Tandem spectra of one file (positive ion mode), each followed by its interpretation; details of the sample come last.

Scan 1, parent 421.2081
weak [0-10%]: [226.0480 [C13H8NO3+]; 272.0893 [C15H14NO4+]]
medium [10-50%]: [254.0788 [C15H12NO3+]; 421.2057 [C25H29N2O4+ (precursor)]]
strong [50-100%]: [271.1051 [C15H15N2O3+]]
Call: Tentative composition C25H29N2O4+. Observed at 3.2 min.

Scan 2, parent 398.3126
weak [0-10%]: [380.3037 [C25H38N3+ (H2O lost)]]
medium [10-50%]: [357.1439]
strong [50-100%]: [95.0595 [C5H7N2+]; 112.0859 [C5H10N3+]; 398.3130 [C25H40N3O+ (precursor)]]
Call: C25H40N3O+; most likely C25H39N3O as [M+H]+. No structure assigned. Likely class: Fatty Acyls. Observed at 4.9 min.

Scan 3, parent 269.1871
weak [0-10%]: [80.9473; 107.0845 [C8H11+]; 121.1000 [C9H13+]; 135.1155 [C10H15+]; 137.1310 [C10H17+]; 149.1310 [C11H17+]; 163.1467 [C12H19+]; 226.1331]
medium [10-50%]: [81.0693 [C6H9+]; 83.0850 [C6H11+]; 95.0846 [C7H11+]; 97.1004 [C7H13+]; 109.1002 [C8H13+]; 123.1157 [C9H15+]]
strong [50-100%]: [171.0789 [C12H11O+ (C7H14 lost)]; 213.1255 [C15H17O+ (C4H8 lost)]; 227.1409 [C16H19O+ (C3H6 lost)]; 269.1874 [C19H25O+ (precursor)]]
Call: Composition C19H25O+; not identified further. Observed at 5.7 min.
Ranked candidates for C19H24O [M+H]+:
  CC1CCCC2(C)C1=CC(=O)c1cc(C(C)C)ccc12 (10%)
  none of these (90%)

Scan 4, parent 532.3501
weak [0-10%]: [133.0635 [C9H9O+]; 368.2547]
medium [10-50%]: [120.0877; 263.0445 [C13H12O4P+]; 319.1063 [C17H20O4P+]; 431.2306 [C25H36O4P+]; 487.2929 [C29H44O4P+ (C2H7N lost)]; 532.3493 [C31H51NO4P+ (precursor)]]
strong [50-100%]: [119.0845 [C9H11+]; 375.1689 [C21H28O4P+]]
Call: Level 4: C31H50NO4P | [M+H]+. Observed at 6.6 min.

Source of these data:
Source: Homo sapiens
MS platform: Q Exactive
This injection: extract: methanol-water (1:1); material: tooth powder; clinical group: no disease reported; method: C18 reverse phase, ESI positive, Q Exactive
Study: phase2 1000 teeth
